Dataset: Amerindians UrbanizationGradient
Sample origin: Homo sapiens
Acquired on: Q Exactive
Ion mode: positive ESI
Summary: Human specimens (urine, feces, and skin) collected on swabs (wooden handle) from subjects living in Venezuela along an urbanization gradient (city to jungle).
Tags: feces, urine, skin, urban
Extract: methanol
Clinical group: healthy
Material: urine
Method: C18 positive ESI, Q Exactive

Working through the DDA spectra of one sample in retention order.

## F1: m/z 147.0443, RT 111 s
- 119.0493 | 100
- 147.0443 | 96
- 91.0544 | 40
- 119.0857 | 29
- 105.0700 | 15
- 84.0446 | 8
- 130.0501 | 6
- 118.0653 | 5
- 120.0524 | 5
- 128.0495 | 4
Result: Ion formula C9H7O2+; adduct and structure open.
Peaks: 147.0443 C9H7O2+ (precursor) | 119.0493 C8H7O+ (loss of CO) | 91.0544 C7H7+ (loss of C2O2)

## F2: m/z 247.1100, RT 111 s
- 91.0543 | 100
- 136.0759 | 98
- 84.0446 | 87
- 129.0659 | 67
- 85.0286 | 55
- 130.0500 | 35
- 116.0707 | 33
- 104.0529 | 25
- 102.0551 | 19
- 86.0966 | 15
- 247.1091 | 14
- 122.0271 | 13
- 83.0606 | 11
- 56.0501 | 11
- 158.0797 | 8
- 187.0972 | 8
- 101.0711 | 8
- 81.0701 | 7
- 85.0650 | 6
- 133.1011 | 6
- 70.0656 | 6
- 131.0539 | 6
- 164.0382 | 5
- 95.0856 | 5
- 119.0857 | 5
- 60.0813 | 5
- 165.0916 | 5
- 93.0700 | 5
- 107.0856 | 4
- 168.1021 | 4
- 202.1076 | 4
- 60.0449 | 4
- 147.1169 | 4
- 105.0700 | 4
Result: C13H15N2O3+; most likely C13H14N2O3 as [M+H]+. No structure assigned.
Peaks: 247.1091 C13H15N2O3+ (precursor) | 165.0916 C10H13O2+ (loss of C3H2N2O) | 147.1169 C11H15+ (loss of C2N2O3) | 136.0759 C8H10NO+ | 133.1011 C10H13+ | 130.0500 C5H8NO3+ | 129.0659 C5H9N2O2+ | 119.0857 C9H11+ | 116.0707 C5H10NO2+ | 107.0856 C8H11+ | 105.0700 C8H9+ | 102.0551 C4H8NO2+ | 101.0711 C4H9N2O+ | 95.0856 C7H11+ | 93.0700 C7H9+ | 91.0543 C7H7+ | 85.0650 C5H9O+ | 85.0286 C4H5O2+ | 84.0446 C4H6NO+ | 83.0606 C4H7N2+ | 81.0701 C6H9+ | 70.0656 C4H8N+ | 60.0813 C3H10N+ | 60.0449 C2H6NO+ | 56.0501 C3H6N+
Candidates, with the chance of each: Phenylacetylglutamine, NC(=O)CCC(NC(=O)Cc1ccccc1)C(=O)O as [M+H-H2O]+, p=8% | Antineoplaston A10, O=C1CCC(NC(=O)Cc2ccccc2)C(=O)N1 as [M+H]+, p=5% | other, p=87%

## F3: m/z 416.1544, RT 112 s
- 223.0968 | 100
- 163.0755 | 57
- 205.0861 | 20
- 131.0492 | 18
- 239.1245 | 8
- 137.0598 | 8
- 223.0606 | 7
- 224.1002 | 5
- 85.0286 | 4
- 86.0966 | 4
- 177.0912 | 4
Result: C18H26NO10+; most likely C18H22O10 as [M+NH4]+. No structure assigned. Class: Organooxygen compounds.
Peaks: 223.0968 C12H15O4+ | 223.0606 C11H11O5+ | 205.0861 C12H13O3+ | 177.0912 C11H13O2+ | 163.0755 C10H11O2+ | 137.0598 C8H9O2+ | 131.0492 C9H7O+ | 85.0286 C4H5O2+
Candidates for C18H22O10 [M+NH4]+, with the chance of each: COc1cc(CC2CCC(=O)O2)ccc1OC1OC(C(=O)O)C(O)C(O)C1O, p=25% | COc1ccc(CC2CCC(=O)O2)cc1OC1OC(C(=O)O)C(O)C(O)C1O, p=7% | other, p=68%

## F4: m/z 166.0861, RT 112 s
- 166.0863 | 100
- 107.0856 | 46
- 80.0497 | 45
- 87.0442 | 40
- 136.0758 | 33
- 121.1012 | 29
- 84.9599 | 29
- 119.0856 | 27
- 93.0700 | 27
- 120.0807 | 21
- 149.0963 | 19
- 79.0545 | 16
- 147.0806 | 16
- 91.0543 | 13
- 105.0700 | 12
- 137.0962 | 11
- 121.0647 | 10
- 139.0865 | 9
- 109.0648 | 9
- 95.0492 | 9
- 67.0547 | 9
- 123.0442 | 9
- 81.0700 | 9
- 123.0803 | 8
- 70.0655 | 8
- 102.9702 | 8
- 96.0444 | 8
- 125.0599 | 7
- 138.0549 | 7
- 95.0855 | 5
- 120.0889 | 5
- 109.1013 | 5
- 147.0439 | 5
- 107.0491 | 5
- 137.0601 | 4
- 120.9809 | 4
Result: Ion formula C9H12NO2+; adduct and structure open.
Peaks: 166.0863 C9H12NO2+ (precursor) | 138.0549 C7H8NO2+ (loss of C2H4) | 137.0601 C8H9O2+ (loss of CH3N) | 136.0758 C8H10NO+ (loss of CH2O) | 125.0599 C7H9O2+ (loss of C2H3N) | 123.0803 C8H11O+ (loss of HNCO) | 123.0442 C7H7O2+ (loss of C2H5N) | 121.0647 C8H9O+ (loss of CH3NO) | 120.0807 C8H10N+ (loss of CH2O2) | 109.0648 C7H9O+ (loss of C2H3NO) | 107.0856 C8H11+ (loss of CHNO2) | 107.0491 C7H7O+ (loss of C2H5NO) | 105.0700 C8H9+ (loss of CH3NO2) | 96.0444 C5H6NO+ (loss of C4H6O) | 95.0855 C7H11+ (loss of C2HNO2) | 95.0492 C6H7O+ (loss of C3H5NO) | 93.0700 C7H9+ (loss of C2H3NO2) | 91.0543 C7H7+ (loss of C2H5NO2) | 87.0442 C4H7O2+ (loss of C5H5N) | 81.0700 C6H9+ (loss of C3H3NO2) | 80.0497 C5H6N+ (loss of C4H6O2) | 79.0545 C6H7+ (loss of C3H5NO2) | 70.0655 C4H8N+ (loss of C5H4O2) | 67.0547 C5H7+ (loss of C4H5NO2)

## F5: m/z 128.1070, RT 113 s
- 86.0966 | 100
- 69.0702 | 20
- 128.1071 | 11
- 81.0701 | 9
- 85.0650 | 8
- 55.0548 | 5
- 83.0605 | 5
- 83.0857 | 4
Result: Ion formula C7H14NO+; adduct and structure open.
Peaks: 128.1071 C7H14NO+ (precursor) | 86.0966 C5H12N+ (loss of C2H2O) | 85.0650 C5H9O+ (loss of C2H5N) | 83.0857 C6H11+ (loss of CH3NO) | 81.0701 C6H9+ (loss of CH5NO) | 69.0702 C5H9+ (loss of C2H5NO) | 55.0548 C4H7+ (loss of C3H7NO)
Candidates, with the chance of each: 3-Amino-5-methylhexanoic acid, CC(C)CC(N)CC(=O)O as [M+H-H2O]+, p=24% | 4-butylazetidin-2-one, CCCCC1CC(=O)N1 as [M+H]+, p=5% | 3-Amino-4-methylhexanoic acid, CCC(C)C(N)CC(=O)O as [M+H-H2O]+, p=4% | 4-(2-methylpropyl)azetidin-2-one, CC(C)CC1CC(=O)N1 as [M+H]+, p=3% | other, p=64%

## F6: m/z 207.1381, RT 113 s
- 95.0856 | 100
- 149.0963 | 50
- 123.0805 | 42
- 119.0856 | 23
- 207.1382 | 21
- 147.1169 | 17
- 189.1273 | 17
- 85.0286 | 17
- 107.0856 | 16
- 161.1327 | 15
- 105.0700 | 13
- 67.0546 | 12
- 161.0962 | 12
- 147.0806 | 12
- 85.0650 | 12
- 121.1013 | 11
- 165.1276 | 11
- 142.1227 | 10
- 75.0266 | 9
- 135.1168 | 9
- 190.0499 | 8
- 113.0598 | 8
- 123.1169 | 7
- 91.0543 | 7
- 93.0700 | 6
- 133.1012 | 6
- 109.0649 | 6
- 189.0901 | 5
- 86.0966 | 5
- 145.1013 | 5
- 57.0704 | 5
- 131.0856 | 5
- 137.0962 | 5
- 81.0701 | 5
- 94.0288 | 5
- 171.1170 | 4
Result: Ion formula C13H19O2+; adduct and structure open.
Peaks: 207.1382 C13H19O2+ (precursor) | 189.1273 C13H17O+ (loss of H2O) | 171.1170 C13H15+ (loss of 2 H2O) | 165.1276 C11H17O+ (loss of C2H2O) | 161.1327 C12H17+ (loss of CH2O2) | 161.0962 C11H13O+ (loss of C2H6O) | 149.0963 C10H13O+ (loss of C3H6O) | 147.1169 C11H15+ (loss of C2H4O2) | 147.0806 C10H11O+ (loss of C3H8O) | 145.1013 C11H13+ (loss of C2H6O2) | 137.0962 C9H13O+ (loss of C4H6O) | 135.1168 C10H15+ (loss of C3H4O2) | 133.1012 C10H13+ (loss of C3H6O2) | 131.0856 C10H11+ (loss of C3H8O2) | 123.1169 C9H15+ (loss of C4H4O2) | 123.0805 C8H11O+ (loss of C5H8O) | 121.1013 C9H13+ (loss of C4H6O2) | 119.0856 C9H11+ (loss of C4H8O2) | 113.0598 C6H9O2+ (loss of C7H10) | 109.0649 C7H9O+ (loss of C6H10O) | 107.0856 C8H11+ | 105.0700 C8H9+ | 95.0856 C7H11+ | 93.0700 C7H9+ | 91.0543 C7H7+ | 85.0650 C5H9O+ | 85.0286 C4H5O2+ | 81.0701 C6H9+ | 67.0546 C5H7+ | 57.0704 C4H9+

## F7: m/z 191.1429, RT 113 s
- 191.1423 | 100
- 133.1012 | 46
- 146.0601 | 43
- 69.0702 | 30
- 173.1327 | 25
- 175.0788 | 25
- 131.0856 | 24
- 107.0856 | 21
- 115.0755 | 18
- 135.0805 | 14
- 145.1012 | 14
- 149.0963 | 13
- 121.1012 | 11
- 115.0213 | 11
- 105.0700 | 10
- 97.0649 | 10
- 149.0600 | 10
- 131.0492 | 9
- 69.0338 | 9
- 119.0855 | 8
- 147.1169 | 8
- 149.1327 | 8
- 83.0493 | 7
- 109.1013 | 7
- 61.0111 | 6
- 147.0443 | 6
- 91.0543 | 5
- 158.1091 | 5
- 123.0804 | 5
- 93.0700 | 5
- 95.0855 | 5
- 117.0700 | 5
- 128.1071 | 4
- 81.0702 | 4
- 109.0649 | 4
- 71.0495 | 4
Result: Ion formula C13H19O+; adduct and structure open.
Peaks: 191.1423 C13H19O+ (precursor) | 173.1327 C13H17+ (loss of H2O) | 158.1091 C12H14+• | 149.1327 C11H17+ (loss of C2H2O) | 149.0963 C10H13O+ (loss of C3H6) | 147.1169 C11H15+ (loss of C2H4O) | 145.1012 C11H13+ (loss of C2H6O) | 135.0805 C9H11O+ (loss of C4H8) | 133.1012 C10H13+ (loss of C3H6O) | 131.0856 C10H11+ (loss of C3H8O) | 123.0804 C8H11O+ (loss of C5H8) | 121.1012 C9H13+ (loss of C4H6O) | 119.0855 C9H11+ (loss of C4H8O) | 117.0700 C9H9+ (loss of C4H10O) | 109.1013 C8H13+ (loss of C5H6O) | 109.0649 C7H9O+ (loss of C6H10) | 107.0856 C8H11+ (loss of C5H8O) | 105.0700 C8H9+ (loss of C5H10O) | 97.0649 C6H9O+ (loss of C7H10) | 95.0855 C7H11+ (loss of C6H8O) | 93.0700 C7H9+ (loss of C6H10O) | 91.0543 C7H7+ | 83.0493 C5H7O+ | 81.0702 C6H9+ | 71.0495 C4H7O+ | 69.0702 C5H9+ | 69.0338 C4H5O+

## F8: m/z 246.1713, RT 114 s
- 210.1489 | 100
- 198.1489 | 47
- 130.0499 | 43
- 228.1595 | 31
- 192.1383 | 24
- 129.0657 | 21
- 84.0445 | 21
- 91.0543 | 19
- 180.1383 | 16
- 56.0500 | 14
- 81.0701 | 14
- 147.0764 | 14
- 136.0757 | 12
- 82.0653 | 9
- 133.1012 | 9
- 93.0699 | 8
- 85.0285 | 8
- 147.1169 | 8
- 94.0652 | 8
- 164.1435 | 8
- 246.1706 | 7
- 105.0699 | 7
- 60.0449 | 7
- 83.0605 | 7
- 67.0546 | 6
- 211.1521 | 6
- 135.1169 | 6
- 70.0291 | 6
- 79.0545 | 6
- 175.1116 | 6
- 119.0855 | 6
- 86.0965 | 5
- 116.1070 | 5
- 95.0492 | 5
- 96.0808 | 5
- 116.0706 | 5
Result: Ion formula C12H24NO4+; adduct and structure open.
Peaks: 246.1706 C12H24NO4+ (precursor) | 228.1595 C12H22NO3+ (loss of H2O) | 210.1489 C12H20NO2+ (loss of 2 H2O) | 198.1489 C11H20NO2+ (loss of CH4O2) | 192.1383 C12H18NO+ (loss of 3 H2O) | 180.1383 C11H18NO+ (loss of CH6O3) | 175.1116 C12H15O+ (loss of H9NO3) | 164.1435 C11H18N+ (loss of CH6O4) | 147.1169 C11H15+ (loss of CH9NO4) | 135.1169 C10H15+ | 133.1012 C10H13+ | 130.0499 C5H8NO3+ | 119.0855 C9H11+ | 116.1070 C6H14NO+ | 116.0706 C5H10NO2+ | 105.0699 C8H9+ | 96.0808 C6H10N+ | 95.0492 C6H7O+ | 94.0652 C6H8N+ | 93.0699 C7H9+ | 91.0543 C7H7+ | 86.0965 C5H12N+ | 85.0285 C4H5O2+ | 84.0445 C4H6NO+ | 82.0653 C5H8N+ | 81.0701 C6H9+ | 79.0545 C6H7+ | 70.0291 C3H4NO+ | 67.0546 C5H7+ | 60.0449 C2H6NO+ | 56.0500 C3H6N+

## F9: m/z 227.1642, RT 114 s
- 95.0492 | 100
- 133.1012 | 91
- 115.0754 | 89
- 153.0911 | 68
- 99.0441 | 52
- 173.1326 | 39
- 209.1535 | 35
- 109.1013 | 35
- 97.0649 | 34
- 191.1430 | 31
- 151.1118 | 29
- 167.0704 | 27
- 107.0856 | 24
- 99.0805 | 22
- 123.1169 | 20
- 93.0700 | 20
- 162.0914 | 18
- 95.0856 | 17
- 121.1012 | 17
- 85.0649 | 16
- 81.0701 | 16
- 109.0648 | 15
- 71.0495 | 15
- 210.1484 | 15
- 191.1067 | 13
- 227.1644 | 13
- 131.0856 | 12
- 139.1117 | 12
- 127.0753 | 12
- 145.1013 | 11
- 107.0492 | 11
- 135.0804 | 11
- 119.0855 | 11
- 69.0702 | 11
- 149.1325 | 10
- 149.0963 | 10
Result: Ion formula C13H23O3+; adduct and structure open.
Peaks: 227.1644 C13H23O3+ (precursor) | 209.1535 C13H21O2+ (loss of H2O) | 191.1430 C13H19O+ (loss of 2 H2O) | 173.1326 C13H17+ (loss of 3 H2O) | 153.0911 C9H13O2+ (loss of C4H10O) | 151.1118 C10H15O+ (loss of C3H8O2) | 149.1325 C11H17+ (loss of C2H6O3) | 149.0963 C10H13O+ (loss of C3H10O2) | 145.1013 C11H13+ (loss of C2H10O3) | 139.1117 C9H15O+ (loss of C4H8O2) | 133.1012 C10H13+ (loss of C3H10O3) | 131.0856 C10H11+ (loss of C3H12O3) | 127.0753 C7H11O2+ | 123.1169 C9H15+ | 121.1012 C9H13+ | 119.0855 C9H11+ | 115.0754 C6H11O2+ | 109.1013 C8H13+ | 109.0648 C7H9O+ | 107.0856 C8H11+ | 107.0492 C7H7O+ | 99.0805 C6H11O+ | 99.0441 C5H7O2+ | 97.0649 C6H9O+ | 95.0856 C7H11+ | 95.0492 C6H7O+ | 93.0700 C7H9+ | 85.0649 C5H9O+ | 81.0701 C6H9+ | 71.0495 C4H7O+ | 69.0702 C5H9+

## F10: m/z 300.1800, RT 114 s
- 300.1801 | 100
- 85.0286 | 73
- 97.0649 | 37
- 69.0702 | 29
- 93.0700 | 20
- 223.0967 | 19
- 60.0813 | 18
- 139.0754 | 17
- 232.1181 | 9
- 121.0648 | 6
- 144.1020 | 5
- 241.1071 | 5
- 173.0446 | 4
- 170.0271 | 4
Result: CAR 8:2;O, C15H25NO5, [M+H]+; acylcarnitine by its class-specific fragments. Only the carbons, unsaturation and extra oxygens of the chain are known.
Peaks: 300.1801 C15H26NO5+ (precursor) | 241.1071 C12H17O5+ (loss of C3H9N) | 232.1181 C10H18NO5+ (loss of C5H8) | 223.0967 C12H15O4+ (loss of C3H11NO) | 173.0446 C7H9O5+ | 144.1020 C7H14NO2+ | 139.0754 C8H11O2+ | 121.0648 C8H9O+ | 97.0649 C6H9O+ | 93.0700 C7H9+ | 85.0286 C4H5O2+ | 69.0702 C5H9+ | 60.0813 C3H10N+

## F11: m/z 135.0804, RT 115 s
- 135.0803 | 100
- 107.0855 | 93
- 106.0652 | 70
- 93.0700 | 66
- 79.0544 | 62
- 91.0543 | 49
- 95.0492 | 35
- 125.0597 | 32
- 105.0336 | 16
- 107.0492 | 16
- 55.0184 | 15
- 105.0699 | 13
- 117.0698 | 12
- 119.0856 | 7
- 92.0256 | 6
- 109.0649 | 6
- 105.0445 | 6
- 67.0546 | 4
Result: Ion formula C9H11O+; adduct and structure open.
Peaks: 135.0803 C9H11O+ (precursor) | 117.0698 C9H9+ (loss of H2O) | 109.0649 C7H9O+ (loss of C2H2) | 107.0855 C8H11+ (loss of CO) | 107.0492 C7H7O+ (loss of C2H4) | 105.0699 C8H9+ (loss of CH2O) | 105.0336 C7H5O+ (loss of C2H6) | 95.0492 C6H7O+ (loss of C3H4) | 93.0700 C7H9+ (loss of C2H2O) | 91.0543 C7H7+ (loss of C2H4O) | 79.0544 C6H7+ (loss of C3H4O) | 67.0546 C5H7+ (loss of C4H4O) | 55.0184 C3H3O+ (loss of C6H8)

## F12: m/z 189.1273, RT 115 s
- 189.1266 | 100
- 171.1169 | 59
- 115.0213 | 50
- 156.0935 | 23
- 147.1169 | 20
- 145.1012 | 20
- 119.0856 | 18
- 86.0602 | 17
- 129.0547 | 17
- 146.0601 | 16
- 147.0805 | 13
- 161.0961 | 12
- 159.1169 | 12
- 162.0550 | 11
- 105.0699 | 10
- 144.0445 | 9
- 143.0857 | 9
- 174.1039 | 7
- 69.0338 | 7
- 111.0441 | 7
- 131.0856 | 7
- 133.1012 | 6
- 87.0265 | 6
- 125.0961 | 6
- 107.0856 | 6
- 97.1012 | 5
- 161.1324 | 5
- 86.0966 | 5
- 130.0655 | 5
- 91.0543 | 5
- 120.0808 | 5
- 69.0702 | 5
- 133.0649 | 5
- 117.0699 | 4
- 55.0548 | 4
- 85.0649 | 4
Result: Ion formula C13H17O+; adduct and structure open.
Peaks: 189.1266 C13H17O+ (precursor) | 174.1039 C12H14O+• | 171.1169 C13H15+ (loss of H2O) | 161.1324 C12H17+ (loss of CO) | 161.0961 C11H13O+ (loss of C2H4) | 159.1169 C12H15+ (loss of CH2O) | 156.0935 C12H12+• | 147.1169 C11H15+ (loss of C2H2O) | 147.0805 C10H11O+ (loss of C3H6) | 145.1012 C11H13+ (loss of C2H4O) | 143.0857 C11H11+ (loss of C2H6O) | 133.1012 C10H13+ (loss of C3H4O) | 133.0649 C9H9O+ (loss of C4H8) | 131.0856 C10H11+ (loss of C3H6O) | 125.0961 C8H13O+ (loss of C5H4) | 119.0856 C9H11+ (loss of C4H6O) | 117.0699 C9H9+ (loss of C4H8O) | 107.0856 C8H11+ (loss of C5H6O) | 105.0699 C8H9+ (loss of C5H8O) | 97.1012 C7H13+ (loss of C6H4O) | 91.0543 C7H7+ (loss of C6H10O) | 85.0649 C5H9O+ | 69.0702 C5H9+ | 69.0338 C4H5O+ | 55.0548 C4H7+

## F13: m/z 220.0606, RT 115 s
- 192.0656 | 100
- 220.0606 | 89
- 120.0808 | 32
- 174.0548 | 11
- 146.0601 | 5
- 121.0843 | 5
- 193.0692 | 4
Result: C11H10NO4+; most likely C11H9NO4 as [M+H]+. No structure assigned. Class: Quinolines and derivatives.
Peaks: 220.0606 C11H10NO4+ (precursor) | 192.0656 C10H10NO3+ (loss of CO) | 174.0548 C10H8NO2+ (loss of CH2O2) | 146.0601 C9H8NO+ (loss of C2H2O3) | 120.0808 C8H10N+ (loss of C3O4)
Candidates for C11H9NO4 [M+H]+, with the chance of each: 4-hydroxy-8-methoxyquinoline-2-carboxylic acid, COc1cccc2c(O)cc(C(=O)O)nc12, p=21% | 3-hydroxy-1-methyl-4-oxoquinoline-2-carboxylic acid, Cn1c(C(=O)O)c(O)c(=O)c2ccccc21, p=3% | other, p=76%

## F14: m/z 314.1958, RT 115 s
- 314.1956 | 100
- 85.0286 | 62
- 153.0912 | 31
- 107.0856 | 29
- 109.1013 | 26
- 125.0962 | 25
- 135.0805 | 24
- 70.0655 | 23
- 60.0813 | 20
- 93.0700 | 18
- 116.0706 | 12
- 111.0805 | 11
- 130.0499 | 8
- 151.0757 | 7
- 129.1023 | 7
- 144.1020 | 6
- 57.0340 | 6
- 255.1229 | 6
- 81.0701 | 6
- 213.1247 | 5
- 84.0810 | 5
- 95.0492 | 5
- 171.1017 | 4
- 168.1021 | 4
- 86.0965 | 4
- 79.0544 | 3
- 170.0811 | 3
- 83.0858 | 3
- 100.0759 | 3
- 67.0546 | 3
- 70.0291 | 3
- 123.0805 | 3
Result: Fragments are those of a acylcarnitine. Mass fits CAR 9:2;O, C16H27NO5, as [M+H]+.
Peaks: 314.1956 C16H28NO5+ (precursor) | 255.1229 C13H19O5+ (loss of C3H9N) | 171.1017 C9H15O3+ | 170.0811 C8H12NO3+ | 168.1021 C9H14NO2+ | 153.0912 C9H13O2+ | 151.0757 C9H11O2+ | 144.1020 C7H14NO2+ | 135.0805 C9H11O+ | 130.0499 C5H8NO3+ | 125.0962 C8H13O+ | 123.0805 C8H11O+ | 116.0706 C5H10NO2+ | 111.0805 C7H11O+ | 109.1013 C8H13+ | 107.0856 C8H11+ | 100.0759 C5H10NO+ | 95.0492 C6H7O+ | 93.0700 C7H9+ | 86.0965 C5H12N+ | 85.0286 C4H5O2+ | 84.0810 C5H10N+ | 83.0858 C6H11+ | 81.0701 C6H9+ | 79.0544 C6H7+ | 70.0655 C4H8N+ | 70.0291 C3H4NO+ | 67.0546 C5H7+ | 60.0813 C3H10N+ | 57.0340 C3H5O+

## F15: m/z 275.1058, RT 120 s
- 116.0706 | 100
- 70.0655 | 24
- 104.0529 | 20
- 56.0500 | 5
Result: C11H19N2O4S+; most likely C11H18N2O4S as [M+H]+. No structure assigned. Class: Carboxylic acids and derivatives.
Peaks: 116.0706 C5H10NO2+ | 104.0529 C4H10NS+ | 70.0655 C4H8N+ | 56.0500 C3H6N+
Candidates for C11H18N2O4S [M+H]+, with the chance of each: CSCCC(NC=O)C(=O)N1CCCC1C(=O)O (in silico), p=23% | other, p=77%

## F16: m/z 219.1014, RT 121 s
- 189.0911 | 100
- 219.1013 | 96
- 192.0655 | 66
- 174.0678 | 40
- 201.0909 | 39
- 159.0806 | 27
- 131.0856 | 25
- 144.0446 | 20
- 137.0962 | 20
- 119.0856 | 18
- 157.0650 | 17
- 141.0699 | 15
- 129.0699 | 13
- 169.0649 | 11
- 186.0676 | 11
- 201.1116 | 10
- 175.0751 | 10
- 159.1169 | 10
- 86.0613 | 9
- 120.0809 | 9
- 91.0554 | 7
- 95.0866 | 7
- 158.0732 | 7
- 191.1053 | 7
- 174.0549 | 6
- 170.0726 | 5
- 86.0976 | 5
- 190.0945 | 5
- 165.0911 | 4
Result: Ion formula C13H15O3+; adduct and structure open.
Peaks: 219.1013 C13H15O3+ (precursor) | 201.0909 C13H13O2+ (loss of H2O) | 189.0911 C12H13O2+ (loss of CH2O) | 186.0676 C12H10O2+• | 175.0751 C11H11O2+ (loss of C2H4O) | 174.0678 C11H10O2+• | 169.0649 C12H9O+ (loss of CH6O2) | 165.0911 C10H13O2+ (loss of C3H2O) | 159.0806 C11H11O+ (loss of C2H4O2) | 157.0650 C11H9O+ (loss of C2H6O2) | 141.0699 C11H9+ (loss of C2H6O3) | 137.0962 C9H13O+ (loss of C4H2O2) | 131.0856 C10H11+ (loss of C3H4O3) | 129.0699 C10H9+ (loss of C3H6O3) | 119.0856 C9H11+

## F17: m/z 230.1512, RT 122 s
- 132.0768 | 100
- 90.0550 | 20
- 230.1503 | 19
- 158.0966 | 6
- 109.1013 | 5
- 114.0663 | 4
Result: C10H20N3O3+; most likely C10H19N3O3 as [M+H]+. No structure assigned.
Peaks: 230.1503 C10H20N3O3+ (precursor) | 132.0768 C4H10N3O2+ (loss of C6H10O) | 114.0663 C4H8N3O+ | 109.1013 C8H13+ | 90.0550 C3H8NO2+

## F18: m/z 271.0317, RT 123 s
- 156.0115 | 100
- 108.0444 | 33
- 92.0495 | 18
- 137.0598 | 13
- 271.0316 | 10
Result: sulfamethizole, C9H10N4O2S2, [M+H]+, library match (level 2). SMILES Cc1nnc(NS(=O)(=O)c2ccc(N)cc2)s1 A positional isomer or stereoisomer could give the same spectrum. (Benzenoids > Benzene and substituted derivatives).
Peaks: 271.0316 C9H11N4O2S2+ (precursor) | 156.0115 C6H6NO2S+ (*S(=O)(=O)c1ccc(N)cc1) | 108.0444 C6H6NO+ | 92.0495 C6H6N+ (*c1ccc(N)cc1)
